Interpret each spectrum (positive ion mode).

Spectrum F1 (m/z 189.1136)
64.928 = 0.03
66.035 = 0.06 (C4H4N+ (C6H9N3 lost))
67.936 = 0.03
70.066 = 0.05 (C4H8N+ (C6H5N3 lost))
72.081 = 0.03 (C4H10N+ (C6H3N3 lost))
88.022 = 0.05
98.035 = 0.07
106.905 = 0.24
107.061 = 0.35 (C6H7N2+ (C4H6N2 lost))
108.056 = 0.16 (C5H6N3+ (C5H7N lost))
108.905 = 0.15
109.076 = 0.04 (C6H9N2+ (C4H4N2 lost))
118.949 = 0.09
119.957 = 0.05
120.965 = 0.12
121.966 = 0.12
121.974 = 0.05
123.965 = 0.05
132.056 = 0.08 (C7H6N3+ (C3H7N lost))
140.951 = 0.05
143.981 = 0.04
144.982 = 0.04
146.998 = 0.06
147.931 = 0.12
148.087 = 0.41 (C8H10N3+ (C2H3N lost))
149.071 = 0.06
149.082 = 0.29 (C7H9N4+ (C3H4 lost))
149.931 = 0.08
164.993 = 0.05
165.008 = 0.07
172.087 = 0.20 (C10H10N3+ (NH3 lost))
173.081 = 0.11 (C9H9N4+ (CH4 lost))
187.098 = 0.08
187.123 = 0.04
187.225 = 0.10
189.114 = 1.00 (C10H13N4+ precursor)
Result: Composition C10H13N4+; not identified further. Confidence 0.93. RT = 5.6 min

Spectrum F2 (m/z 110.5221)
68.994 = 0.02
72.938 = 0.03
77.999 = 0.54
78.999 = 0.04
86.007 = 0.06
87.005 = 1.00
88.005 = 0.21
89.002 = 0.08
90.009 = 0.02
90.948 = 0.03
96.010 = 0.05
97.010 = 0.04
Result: No annotation. RT = 6.0 min

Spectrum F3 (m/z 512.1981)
57.034 = 0.05 (C3H5O+)
70.066 = 0.06 (C4H8N+)
73.029 = 0.03
75.045 = 0.19 (C3H7O2+)
81.034 = 0.05 (C5H5O+)
84.045 = 0.02
84.081 = 0.05 (C5H10N+)
85.029 = 0.06 (C4H5O2+)
96.045 = 0.13 (C5H6NO+)
97.029 = 0.07 (C5H5O2+)
98.061 = 0.06 (C5H8NO+)
126.055 = 0.16 (C6H8NO2+)
136.062 = 0.03
138.055 = 1.00 (C7H8NO2+)
139.058 = 0.06
144.066 = 0.11 (C6H10NO3+)
152.057 = 0.08
168.065 = 0.31 (C8H10NO3+)
186.076 = 0.19 (C8H12NO4+)
204.087 = 0.41 (C8H14NO5+)
366.138 = 0.08
512.197 = 0.08 (C20H34NO14+ precursor)
Result: Composition C20H34NO14+; not identified further. Likely class: Organooxygen compounds. Confidence 0.95. RT = 6.1 min

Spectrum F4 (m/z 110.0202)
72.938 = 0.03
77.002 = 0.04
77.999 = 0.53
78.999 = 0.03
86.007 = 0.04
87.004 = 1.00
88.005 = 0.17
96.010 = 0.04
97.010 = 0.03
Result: Unknown. RT = 6.3 min

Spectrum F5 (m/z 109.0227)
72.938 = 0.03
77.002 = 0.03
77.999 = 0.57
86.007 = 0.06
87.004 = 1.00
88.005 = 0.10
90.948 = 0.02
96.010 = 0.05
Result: Unassigned. RT = 6.4 min

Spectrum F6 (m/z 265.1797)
55.055 = 0.25 (C4H7+)
55.935 = 0.14
57.071 = 0.52 (C4H9+)
67.055 = 0.27 (C5H7+ (C11H18O3 lost))
69.070 = 0.45 (C5H9+ (C11H16O3 lost))
71.086 = 0.15 (C5H11+ (C11H14O3 lost))
72.938 = 0.09
79.055 = 0.19 (C6H7+ (C10H18O3 lost))
81.070 = 0.45 (C6H9+ (C10H16O3 lost))
83.086 = 0.24 (C6H11+ (C10H14O3 lost))
84.960 = 0.34
87.045 = 0.11 (C4H7O2+ (C12H18O lost))
91.055 = 0.12 (C7H7+ (C9H18O3 lost))
93.070 = 0.24 (C7H9+ (C9H16O3 lost))
95.086 = 0.45 (C7H11+ (C9H14O3 lost))
97.102 = 0.09 (C7H13+ (C9H12O3 lost))
105.070 = 0.09 (C8H9+ (C8H16O3 lost))
107.086 = 0.18 (C8H11+ (C8H14O3 lost))
109.102 = 0.22 (C8H13+ (C8H12O3 lost))
121.101 = 0.19 (C9H13+ (C7H12O3 lost))
135.117 = 0.22 (C10H15+ (C6H10O3 lost))
149.132 = 0.09 (C11H17+ (C5H8O3 lost))
174.900 = 0.14
186.902 = 0.17
187.900 = 0.10
208.883 = 0.36
209.117 = 0.10 (C12H17O3+ (C4H8 lost))
214.895 = 0.45
215.895 = 0.26
224.880 = 0.09
226.894 = 0.14
237.908 = 0.16
242.890 = 0.45
243.889 = 0.26
247.242 = 0.15
265.179 = 1.00 (C16H25O3+ precursor)
Result: Composition C16H25O3+; not identified further. Confidence 0.98. RT = 7.5 min.
Ranked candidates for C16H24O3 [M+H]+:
  5-octyl-3a,4,7,7a-tetrahydro-2-benzofuran-1,3-dione, CCCCCCCCC1=CCC2C(=O)OC(=O)C2C1 8%
  COC1OC(=O)C=C1CCC=C(C)CCC=C(C)C 5%
  C=C1OC(=O)OC1(C)CCC=C(C)CCC=C(C)C 4%
  other 83%

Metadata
Sample origin: Mus musculus
MS platform: Q Exactive
Study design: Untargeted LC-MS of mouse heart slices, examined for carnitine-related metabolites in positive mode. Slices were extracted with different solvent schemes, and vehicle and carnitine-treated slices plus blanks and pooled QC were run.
Method: C8 column, positive mode, Q Exactive
Run type: standard
Title: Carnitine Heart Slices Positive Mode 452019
